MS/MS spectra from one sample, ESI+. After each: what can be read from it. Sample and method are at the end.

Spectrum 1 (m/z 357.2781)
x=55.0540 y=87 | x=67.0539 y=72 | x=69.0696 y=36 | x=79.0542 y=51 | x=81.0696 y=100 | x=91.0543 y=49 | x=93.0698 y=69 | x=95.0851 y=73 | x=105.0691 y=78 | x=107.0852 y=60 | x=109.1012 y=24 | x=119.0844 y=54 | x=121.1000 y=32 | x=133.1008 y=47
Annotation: Ion formula probably C24H37O2+. (p = 0.56). It comes off at 8.5 min.
Peak assignments: m/z 133.1008 C10H13+; m/z 121.1000 C9H13+; m/z 109.1012 C8H13+; m/z 107.0852 C8H11+; m/z 105.0691 C8H9+; m/z 95.0851 C7H11+; m/z 93.0698 C7H9+; m/z 91.0543 C7H7+; m/z 81.0696 C6H9+; m/z 79.0542 C6H7+; m/z 69.0696 C5H9+; m/z 67.0539 C5H7+; m/z 55.0540 C4H7+

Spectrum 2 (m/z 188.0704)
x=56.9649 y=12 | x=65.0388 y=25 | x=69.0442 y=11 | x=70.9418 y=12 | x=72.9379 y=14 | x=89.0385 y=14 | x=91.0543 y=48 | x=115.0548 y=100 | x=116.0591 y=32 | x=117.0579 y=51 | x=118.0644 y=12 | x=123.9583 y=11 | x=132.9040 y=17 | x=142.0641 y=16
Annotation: The ion is C11H10NO2+. (p = 0.99). It comes off at 2.1 min.
Peak assignments: m/z 142.0641 C10H8N+ (loss of CH2O2); m/z 118.0644 C8H8N+ (loss of C3H2O2); m/z 117.0579 C8H7N+•; m/z 115.0548 C9H7+ (loss of C2H3NO2); m/z 91.0543 C7H7+ (loss of C4H3NO2); m/z 89.0385 C7H5+ (loss of C4H5NO2); m/z 65.0388 C5H5+

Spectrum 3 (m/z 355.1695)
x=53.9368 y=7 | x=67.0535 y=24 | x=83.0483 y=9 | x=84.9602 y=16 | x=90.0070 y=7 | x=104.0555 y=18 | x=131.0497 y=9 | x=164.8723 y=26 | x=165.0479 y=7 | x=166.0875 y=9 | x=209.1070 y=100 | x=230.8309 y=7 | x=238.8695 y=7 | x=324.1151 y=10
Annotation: No confident match or formula. It comes off at 4.3 min.

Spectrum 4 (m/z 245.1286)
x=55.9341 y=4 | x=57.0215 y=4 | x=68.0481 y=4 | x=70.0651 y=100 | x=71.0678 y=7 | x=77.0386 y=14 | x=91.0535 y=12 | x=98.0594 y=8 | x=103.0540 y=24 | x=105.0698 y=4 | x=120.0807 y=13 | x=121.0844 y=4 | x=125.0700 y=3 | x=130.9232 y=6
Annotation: Level 3: C14H16N2O2 | [M+H]+ | cyclo(L-Phe-D-Pro) or isomer | O=C1NC(Cc2ccccc2)C(=O)N2CCCC12. It comes off at 4.0 min.
Peak assignments: m/z 125.0700 C6H9N2O+; m/z 120.0807 C8H10N+; m/z 105.0698 C8H9+; m/z 103.0540 C8H7+; m/z 98.0594 C5H8NO+; m/z 91.0535 C7H7+; m/z 77.0386 C6H5+; m/z 70.0651 C4H8N+

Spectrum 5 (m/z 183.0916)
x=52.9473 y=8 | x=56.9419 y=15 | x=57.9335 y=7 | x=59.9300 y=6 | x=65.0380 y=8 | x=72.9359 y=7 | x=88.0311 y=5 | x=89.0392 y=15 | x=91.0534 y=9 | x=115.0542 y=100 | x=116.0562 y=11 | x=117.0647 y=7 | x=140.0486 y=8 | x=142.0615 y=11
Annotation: Ion C12H11N2+, likely [M+H]+ of C12H10N2; structure open. (p = 0.96). It comes off at 7.7 min.
Structure candidates for C12H10N2 [M+H]+, most likely first: 48% Harman, Cc1nccc2c1[nH]c1ccccc12; 52% other
Peak assignments: m/z 140.0486 C10H6N+ (loss of C2H5N); m/z 115.0542 C9H7+ (loss of C3H4N2); m/z 91.0534 C7H7+ (loss of C5H4N2); m/z 89.0392 C7H5+ (loss of C5H6N2); m/z 65.0380 C5H5+

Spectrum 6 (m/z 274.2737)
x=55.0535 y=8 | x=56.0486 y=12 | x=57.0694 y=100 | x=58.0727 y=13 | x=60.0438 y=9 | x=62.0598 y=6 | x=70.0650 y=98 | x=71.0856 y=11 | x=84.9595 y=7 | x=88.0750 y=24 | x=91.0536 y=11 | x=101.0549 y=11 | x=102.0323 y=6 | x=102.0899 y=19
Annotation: The ion is C16H36NO2+. (p = 0.99). It comes off at 7.9 min.
Peak assignments: m/z 71.0856 C5H11+; m/z 57.0694 C4H9+; m/z 55.0535 C4H7+

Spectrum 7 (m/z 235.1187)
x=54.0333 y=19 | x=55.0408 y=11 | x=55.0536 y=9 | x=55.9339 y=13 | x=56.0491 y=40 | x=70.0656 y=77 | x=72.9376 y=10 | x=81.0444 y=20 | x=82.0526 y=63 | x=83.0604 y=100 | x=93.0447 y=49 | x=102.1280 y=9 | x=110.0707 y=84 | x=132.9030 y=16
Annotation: Tentative: Cyclo(his-pro) (C11H14N4O2, [M+H]+), C1CC2C(=O)NC(Cc3c[nH]cn3)C(=O)N2C1, or a close isomer. It comes off at 0.7 min.
Peak assignments: m/z 110.0707 C5H8N3+; m/z 93.0447 C5H5N2+; m/z 83.0604 C4H7N2+; m/z 81.0444 C4H5N2+; m/z 70.0656 C4H8N+; m/z 56.0491 C3H6N+; m/z 54.0333 C3H4N+

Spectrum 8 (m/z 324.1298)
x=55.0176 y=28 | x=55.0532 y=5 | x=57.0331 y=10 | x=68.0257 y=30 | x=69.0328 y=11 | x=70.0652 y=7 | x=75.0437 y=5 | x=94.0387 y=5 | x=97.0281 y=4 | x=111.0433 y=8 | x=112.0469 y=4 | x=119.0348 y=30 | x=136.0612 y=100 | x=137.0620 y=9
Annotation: Ion C13H18N5O5+, likely [M+H]+ of C13H17N5O5; structure open. Likely class: Purine nucleosides. (p = 0.96). It comes off at 2.2 min.
Peak assignments: m/z 119.0348 C5H3N4+; m/z 111.0433 C6H7O2+; m/z 97.0281 C5H5O2+; m/z 75.0437 C3H7O2+; m/z 70.0652 C4H8N+; m/z 69.0328 C4H5O+; m/z 57.0331 C3H5O+; m/z 55.0532 C4H7+; m/z 55.0176 C3H3O+

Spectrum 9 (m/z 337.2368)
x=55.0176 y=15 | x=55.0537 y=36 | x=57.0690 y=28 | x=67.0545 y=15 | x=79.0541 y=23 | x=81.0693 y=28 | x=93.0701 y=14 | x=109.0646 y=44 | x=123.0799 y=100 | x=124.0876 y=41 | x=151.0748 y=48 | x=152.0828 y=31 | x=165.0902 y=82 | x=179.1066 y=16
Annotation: The ion is C20H33O4+. (p = 0.94). It comes off at 10.1 min.
Peak assignments: m/z 179.1066 C11H15O2+; m/z 165.0902 C10H13O2+; m/z 152.0828 C9H12O2+•; m/z 151.0748 C9H11O2+; m/z 123.0799 C8H11O+; m/z 109.0646 C7H9O+; m/z 93.0701 C7H9+; m/z 81.0693 C6H9+; m/z 79.0541 C6H7+; m/z 67.0545 C5H7+; m/z 57.0690 C4H9+; m/z 55.0537 C4H7+; m/z 55.0176 C3H3O+

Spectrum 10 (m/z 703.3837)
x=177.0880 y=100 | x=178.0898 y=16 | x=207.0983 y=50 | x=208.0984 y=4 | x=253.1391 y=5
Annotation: Unknown. It comes off at 9.8 min.

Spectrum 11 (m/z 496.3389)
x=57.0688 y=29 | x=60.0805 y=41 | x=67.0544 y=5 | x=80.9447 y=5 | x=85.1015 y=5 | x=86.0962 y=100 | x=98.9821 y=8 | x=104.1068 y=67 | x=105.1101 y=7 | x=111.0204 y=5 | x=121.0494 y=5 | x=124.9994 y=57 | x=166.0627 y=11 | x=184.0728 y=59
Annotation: Fragments are those of a lysophosphatidylcholine. Mass fits LPC 16:0, C24H50NO7P, as [M+H]+. It comes off at 10.9 min.
Peak assignments: m/z 184.0728 C5H15NO4P+; m/z 166.0627 C5H13NO3P+; m/z 124.9994 C2H6O4P+; m/z 121.0494 C4H9O4+; m/z 111.0204 C2H8O3P+; m/z 104.1068 C5H14NO+; m/z 86.0962 C5H12N+; m/z 85.1015 C6H13+; m/z 67.0544 C5H7+; m/z 60.0805 C3H10N+; m/z 57.0688 C4H9+

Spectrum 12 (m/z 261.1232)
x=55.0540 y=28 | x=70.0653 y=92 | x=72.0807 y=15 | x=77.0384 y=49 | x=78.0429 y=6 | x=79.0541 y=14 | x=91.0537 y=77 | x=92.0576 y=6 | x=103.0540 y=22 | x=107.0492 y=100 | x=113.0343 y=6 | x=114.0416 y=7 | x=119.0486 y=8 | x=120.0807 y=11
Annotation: Ion C14H17N2O3+, likely [M+H]+ of C14H16N2O3; structure open. (p = 0.97). It comes off at 3.0 min.
Peak assignments: m/z 120.0807 C8H10N+; m/z 119.0486 C8H7O+; m/z 113.0343 C4H5N2O2+; m/z 107.0492 C7H7O+; m/z 103.0540 C8H7+; m/z 91.0537 C7H7+; m/z 79.0541 C6H7+; m/z 77.0384 C6H5+; m/z 72.0807 C4H10N+; m/z 70.0653 C4H8N+; m/z 55.0540 C4H7+

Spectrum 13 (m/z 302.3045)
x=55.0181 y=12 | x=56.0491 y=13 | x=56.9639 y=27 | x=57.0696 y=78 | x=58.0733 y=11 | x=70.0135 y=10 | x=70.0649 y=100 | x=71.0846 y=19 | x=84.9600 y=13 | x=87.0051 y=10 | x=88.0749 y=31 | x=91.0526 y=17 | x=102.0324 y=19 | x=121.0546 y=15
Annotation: The ion is C18H40NO2+. (p = 0.98). It comes off at 9.3 min.
Structure candidates, most likely first: 11% 2,2'-(Tetradecylimino)diethanol, CCCCCCCCCCCCCCN(CCO)CCO as [M+H]+; 5% stearic acid, CCCCCCCCCCCCCCCCCC(=O)O as [M+NH4]+; 84% other
Peak assignments: m/z 88.0749 C4H10NO+; m/z 71.0846 C5H11+; m/z 70.0649 C4H8N+; m/z 57.0696 C4H9+; m/z 56.0491 C3H6N+; m/z 55.0181 C3H3O+

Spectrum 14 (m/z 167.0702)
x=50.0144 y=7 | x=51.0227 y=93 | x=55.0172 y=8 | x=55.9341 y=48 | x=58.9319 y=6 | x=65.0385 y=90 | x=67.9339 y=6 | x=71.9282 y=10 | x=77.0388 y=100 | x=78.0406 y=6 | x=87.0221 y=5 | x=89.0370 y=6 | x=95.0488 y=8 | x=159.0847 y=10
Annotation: Ion C9H11O3+, likely [M+H]+ of C9H10O3; structure open. (p = 0.97). It comes off at 9.6 min.
Peak assignments: m/z 95.0488 C6H7O+ (loss of C3H4O2); m/z 77.0388 C6H5+ (loss of C3H6O3); m/z 65.0385 C5H5+; m/z 55.0172 C3H3O+; m/z 51.0227 C4H3+

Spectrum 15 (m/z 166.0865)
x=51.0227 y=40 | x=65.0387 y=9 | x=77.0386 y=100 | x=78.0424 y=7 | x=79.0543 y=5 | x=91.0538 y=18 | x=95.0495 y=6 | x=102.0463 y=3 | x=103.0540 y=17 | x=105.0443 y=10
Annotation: Formula C9H11NO2, ion [M+H]+. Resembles Phenylalanine (NC(Cc1ccccc1)C(=O)O) but not peak for peak; possibly an isomer. Compound class: Organic acids and derivatives > Carboxylic acids and derivatives. It comes off at 1.4 min.
Peak assignments: m/z 103.0540 C8H7+ (loss of CH5NO2); m/z 91.0538 C7H7+ (loss of C2H5NO2); m/z 79.0543 C6H7+ (loss of C3H5NO2); m/z 77.0386 C6H5+ (loss of C3H7NO2); m/z 65.0387 C5H5+; m/z 51.0227 C4H3+

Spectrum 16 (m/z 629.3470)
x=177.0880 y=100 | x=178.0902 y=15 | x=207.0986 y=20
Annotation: No annotation. It comes off at 9.0 min.

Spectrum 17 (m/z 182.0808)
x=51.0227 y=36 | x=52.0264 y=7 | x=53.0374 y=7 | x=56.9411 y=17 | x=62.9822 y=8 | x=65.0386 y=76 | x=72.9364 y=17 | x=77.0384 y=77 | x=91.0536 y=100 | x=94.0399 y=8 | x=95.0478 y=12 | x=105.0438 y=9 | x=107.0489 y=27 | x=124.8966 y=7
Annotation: The ion is C9H12NO3+. (p = 1.00). It comes off at 0.8 min.
Peak assignments: m/z 107.0489 C7H7O+ (loss of C2H5NO2); m/z 91.0536 C7H7+ (loss of C2H5NO3); m/z 77.0384 C6H5+; m/z 65.0386 C5H5+; m/z 51.0227 C4H3+

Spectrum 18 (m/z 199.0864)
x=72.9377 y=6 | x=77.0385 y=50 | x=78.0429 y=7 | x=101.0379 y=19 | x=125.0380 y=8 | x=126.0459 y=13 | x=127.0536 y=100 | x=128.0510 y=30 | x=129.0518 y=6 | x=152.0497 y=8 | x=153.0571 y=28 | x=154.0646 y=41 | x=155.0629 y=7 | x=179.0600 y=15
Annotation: Ion C12H11N2O+, likely [M+H]+ of C12H10N2O; structure open. (p = 0.98). It comes off at 3.1 min.
Peak assignments: m/z 154.0646 C11H8N+ (loss of CH3NO); m/z 153.0571 C11H7N+•; m/z 152.0497 C11H6N+ (loss of CH5NO); m/z 127.0536 C10H7+ (loss of C2H4N2O); m/z 126.0459 C10H6+•; m/z 101.0379 C8H5+ (loss of C4H6N2O); m/z 77.0385 C6H5+

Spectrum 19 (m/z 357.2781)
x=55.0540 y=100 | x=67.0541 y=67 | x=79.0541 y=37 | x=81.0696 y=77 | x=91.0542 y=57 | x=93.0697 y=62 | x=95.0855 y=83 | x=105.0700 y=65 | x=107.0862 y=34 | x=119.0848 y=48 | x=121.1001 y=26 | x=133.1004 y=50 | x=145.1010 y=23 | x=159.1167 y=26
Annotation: Ion formula probably C24H37O2+. (p = 0.56). It comes off at 9.8 min.
Peak assignments: m/z 159.1167 C12H15+; m/z 145.1010 C11H13+; m/z 133.1004 C10H13+; m/z 121.1001 C9H13+; m/z 119.0848 C9H11+; m/z 107.0862 C8H11+; m/z 105.0700 C8H9+; m/z 95.0855 C7H11+; m/z 93.0697 C7H9+; m/z 91.0542 C7H7+; m/z 81.0696 C6H9+; m/z 79.0541 C6H7+; m/z 67.0541 C5H7+; m/z 55.0540 C4H7+

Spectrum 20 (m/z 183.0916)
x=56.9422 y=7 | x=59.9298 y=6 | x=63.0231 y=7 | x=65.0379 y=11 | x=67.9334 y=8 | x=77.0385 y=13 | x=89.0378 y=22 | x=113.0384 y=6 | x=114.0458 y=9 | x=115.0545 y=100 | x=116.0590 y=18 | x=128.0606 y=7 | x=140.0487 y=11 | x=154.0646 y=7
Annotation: The ion is C12H11N2+. Likely class: Harmala alkaloids. (p = 1.00). It comes off at 8.2 min.
Peak assignments: m/z 154.0646 C11H8N+ (loss of CH3N); m/z 140.0487 C10H6N+ (loss of C2H5N); m/z 115.0545 C9H7+ (loss of C3H4N2); m/z 113.0384 C9H5+ (loss of C3H6N2); m/z 89.0378 C7H5+ (loss of C5H6N2); m/z 77.0385 C6H5+; m/z 65.0379 C5H5+; m/z 63.0231 C5H3+

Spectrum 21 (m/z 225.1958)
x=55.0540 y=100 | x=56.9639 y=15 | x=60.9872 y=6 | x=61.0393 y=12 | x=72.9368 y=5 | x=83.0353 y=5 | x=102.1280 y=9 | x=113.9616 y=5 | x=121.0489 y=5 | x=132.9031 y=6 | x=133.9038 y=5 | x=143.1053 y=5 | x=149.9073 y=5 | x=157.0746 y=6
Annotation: Ion C13H25N2O+, likely [M+H]+ of C13H24N2O; structure open. (p = 0.99). It comes off at 7.7 min.
Structure candidates for C13H24N2O [M+H]+, most likely first: 35% Dicyclohexylurea, O=C(NC1CCCCC1)NC1CCCCC1; 65% other
Peak assignments: m/z 102.1280 C6H16N+; m/z 55.0540 C4H7+

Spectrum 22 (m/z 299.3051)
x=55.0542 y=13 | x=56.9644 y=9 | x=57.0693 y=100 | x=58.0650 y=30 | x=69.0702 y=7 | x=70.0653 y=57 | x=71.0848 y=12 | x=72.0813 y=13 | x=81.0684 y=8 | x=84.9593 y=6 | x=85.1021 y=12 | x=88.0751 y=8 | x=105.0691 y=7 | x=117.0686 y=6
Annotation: The ion is C18H39N2O+. (p = 1.00). It comes off at 9.3 min.
Peak assignments: m/z 105.0691 C8H9+; m/z 88.0751 C4H10NO+; m/z 72.0813 C4H10N+; m/z 71.0848 C5H11+; m/z 70.0653 C4H8N+; m/z 69.0702 C5H9+; m/z 58.0650 C3H8N+; m/z 57.0693 C4H9+; m/z 55.0542 C4H7+

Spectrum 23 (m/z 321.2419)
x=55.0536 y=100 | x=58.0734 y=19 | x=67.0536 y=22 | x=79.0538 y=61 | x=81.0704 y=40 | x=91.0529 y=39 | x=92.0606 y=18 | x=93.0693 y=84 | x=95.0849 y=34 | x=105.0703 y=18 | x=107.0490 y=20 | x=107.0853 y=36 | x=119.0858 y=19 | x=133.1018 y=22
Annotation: The ion is C20H33O3+. (p = 1.00). It comes off at 9.4 min.
Peak assignments: m/z 133.1018 C10H13+; m/z 119.0858 C9H11+; m/z 107.0853 C8H11+; m/z 107.0490 C7H7O+; m/z 105.0703 C8H9+; m/z 95.0849 C7H11+; m/z 93.0693 C7H9+; m/z 81.0704 C6H9+; m/z 79.0538 C6H7+; m/z 67.0536 C5H7+; m/z 55.0536 C4H7+

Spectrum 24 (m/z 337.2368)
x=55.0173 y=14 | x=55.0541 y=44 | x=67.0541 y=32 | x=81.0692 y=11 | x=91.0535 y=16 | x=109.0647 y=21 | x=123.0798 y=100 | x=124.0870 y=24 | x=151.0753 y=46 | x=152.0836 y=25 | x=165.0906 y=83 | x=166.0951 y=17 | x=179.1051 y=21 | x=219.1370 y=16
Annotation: The ion is C20H33O4+. (p = 0.94). It comes off at 10.5 min.
Peak assignments: m/z 219.1370 C14H19O2+; m/z 165.0906 C10H13O2+; m/z 152.0836 C9H12O2+•; m/z 151.0753 C9H11O2+; m/z 123.0798 C8H11O+; m/z 109.0647 C7H9O+; m/z 91.0535 C7H7+; m/z 81.0692 C6H9+; m/z 67.0541 C5H7+; m/z 55.0541 C4H7+; m/z 55.0173 C3H3O+

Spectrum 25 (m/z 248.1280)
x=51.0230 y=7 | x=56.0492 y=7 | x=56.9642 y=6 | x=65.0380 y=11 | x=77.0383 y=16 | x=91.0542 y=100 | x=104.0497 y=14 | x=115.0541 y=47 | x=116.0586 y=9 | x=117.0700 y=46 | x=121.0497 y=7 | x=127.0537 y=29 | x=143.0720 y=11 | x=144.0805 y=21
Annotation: Ion C14H18NO3+, likely [M+H]+ of C14H17NO3; structure open. (p = 0.93). It comes off at 5.6 min.
Peak assignments: m/z 144.0805 C10H10N+; m/z 143.0720 C10H9N+•; m/z 127.0537 C10H7+; m/z 117.0700 C9H9+; m/z 115.0541 C9H7+; m/z 104.0497 C7H6N+; m/z 91.0542 C7H7+; m/z 77.0383 C6H5+; m/z 65.0380 C5H5+; m/z 56.0492 C3H6N+; m/z 51.0230 C4H3+

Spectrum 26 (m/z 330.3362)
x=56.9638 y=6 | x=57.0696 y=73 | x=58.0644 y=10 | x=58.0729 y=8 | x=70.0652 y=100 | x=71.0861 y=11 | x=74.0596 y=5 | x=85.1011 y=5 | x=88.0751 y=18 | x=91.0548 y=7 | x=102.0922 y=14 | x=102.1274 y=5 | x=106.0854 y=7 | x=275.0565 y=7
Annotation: The ion is C20H44NO2+. (p = 0.97). It comes off at 10.6 min.
Peak assignments: m/z 85.1011 C6H13+; m/z 71.0861 C5H11+; m/z 57.0696 C4H9+

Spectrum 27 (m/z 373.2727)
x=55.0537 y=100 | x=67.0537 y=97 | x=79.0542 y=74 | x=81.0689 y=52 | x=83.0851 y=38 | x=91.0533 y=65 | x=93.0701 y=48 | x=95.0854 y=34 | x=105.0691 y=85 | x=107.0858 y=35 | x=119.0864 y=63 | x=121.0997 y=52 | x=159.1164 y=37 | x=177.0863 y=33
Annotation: The ion is C24H37O3+. (p = 0.96). It comes off at 7.8 min.
Peak assignments: m/z 159.1164 C12H15+; m/z 107.0858 C8H11+; m/z 105.0691 C8H9+; m/z 95.0854 C7H11+; m/z 93.0701 C7H9+; m/z 91.0533 C7H7+; m/z 83.0851 C6H11+; m/z 81.0689 C6H9+; m/z 79.0542 C6H7+; m/z 67.0537 C5H7+; m/z 55.0537 C4H7+

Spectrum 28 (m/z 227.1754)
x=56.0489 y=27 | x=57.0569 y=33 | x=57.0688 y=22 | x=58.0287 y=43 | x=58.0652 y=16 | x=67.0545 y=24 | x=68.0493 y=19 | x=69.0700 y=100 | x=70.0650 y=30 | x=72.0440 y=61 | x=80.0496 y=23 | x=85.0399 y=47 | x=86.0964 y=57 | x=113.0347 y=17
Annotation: Ion C12H23N2O2+, likely [M+H]+ of C12H22N2O2; structure open. Likely class: Carboxylic acids and derivatives. (p = 0.96). It comes off at 4.9 min.
Peak assignments: m/z 113.0347 C4H5N2O2+; m/z 86.0964 C5H12N+; m/z 85.0399 C3H5N2O+; m/z 80.0496 C5H6N+; m/z 72.0440 C3H6NO+; m/z 70.0650 C4H8N+; m/z 69.0700 C5H9+; m/z 68.0493 C4H6N+; m/z 67.0545 C5H7+; m/z 58.0652 C3H8N+; m/z 58.0287 C2H4NO+; m/z 56.0489 C3H6N+

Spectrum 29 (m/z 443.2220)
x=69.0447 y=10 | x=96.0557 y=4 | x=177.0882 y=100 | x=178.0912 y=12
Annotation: No annotation. It comes off at 6.7 min.

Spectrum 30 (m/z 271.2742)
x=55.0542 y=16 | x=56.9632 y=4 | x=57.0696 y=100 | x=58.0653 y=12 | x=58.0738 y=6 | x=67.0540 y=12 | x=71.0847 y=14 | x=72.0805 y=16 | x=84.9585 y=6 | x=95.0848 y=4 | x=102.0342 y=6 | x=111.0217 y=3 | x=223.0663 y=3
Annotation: Ion C16H35N2O+, likely [M+H]+ of C16H34N2O; structure open. (p = 0.92). It comes off at 7.8 min.
Peak assignments: m/z 95.0848 C7H11+; m/z 72.0805 C4H10N+; m/z 71.0847 C5H11+; m/z 67.0540 C5H7+; m/z 58.0653 C3H8N+; m/z 57.0696 C4H9+; m/z 55.0542 C4H7+

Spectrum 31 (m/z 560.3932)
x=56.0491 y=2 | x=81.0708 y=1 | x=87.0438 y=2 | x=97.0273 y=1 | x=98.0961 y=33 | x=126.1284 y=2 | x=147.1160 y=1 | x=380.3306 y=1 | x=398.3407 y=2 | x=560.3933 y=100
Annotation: Ion formula probably C33H54NO6+. (p = 0.66). It comes off at 5.6 min.
Peak assignments: m/z 560.3933 C33H54NO6+ (precursor); m/z 398.3407 C27H44NO+; m/z 380.3306 C27H42N+; m/z 126.1284 C8H16N+; m/z 98.0961 C6H12N+; m/z 97.0273 C5H5O2+; m/z 87.0438 C4H7O2+; m/z 81.0708 C6H9+; m/z 56.0491 C3H6N+

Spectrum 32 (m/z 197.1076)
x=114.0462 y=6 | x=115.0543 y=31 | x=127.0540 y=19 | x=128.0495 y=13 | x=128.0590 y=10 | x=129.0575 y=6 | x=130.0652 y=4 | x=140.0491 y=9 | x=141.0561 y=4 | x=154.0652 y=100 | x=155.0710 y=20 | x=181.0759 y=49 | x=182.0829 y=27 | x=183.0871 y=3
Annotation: Ion C13H13N2+, likely [M+H]+ of C13H12N2; structure open. (p = 0.98). It comes off at 3.8 min.
Structure candidates for C13H12N2 [M+H]+, most likely first: 44% Ethylbeta-carboline, CCc1nccc2c1[nH]c1ccccc12; 56% other
Peak assignments: m/z 182.0829 C12H10N2+•; m/z 181.0759 C12H9N2+ (loss of CH4); m/z 154.0652 C11H8N+ (loss of C2H5N); m/z 140.0491 C10H6N+ (loss of C3H7N); m/z 130.0652 C9H8N+ (loss of C4H5N); m/z 128.0495 C9H6N+ (loss of C4H7N); m/z 127.0540 C10H7+ (loss of C3H6N2); m/z 115.0543 C9H7+ (loss of C4H6N2)

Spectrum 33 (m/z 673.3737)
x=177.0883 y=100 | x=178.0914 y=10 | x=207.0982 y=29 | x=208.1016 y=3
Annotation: No annotation. It comes off at 9.5 min.

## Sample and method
Listed for the study as a whole: bacterial community associated with wheatgrass, Agropyron cristatum
Acquired on: Agilent iFunnel 6550 Q-ToF LC/MS System
Study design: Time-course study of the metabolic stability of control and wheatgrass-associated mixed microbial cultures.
Material: mixed microbial culture
Study: Metabolic output from Wheatgrass Mixed Microbial Culture
Tags: stability, MMC
MassIVE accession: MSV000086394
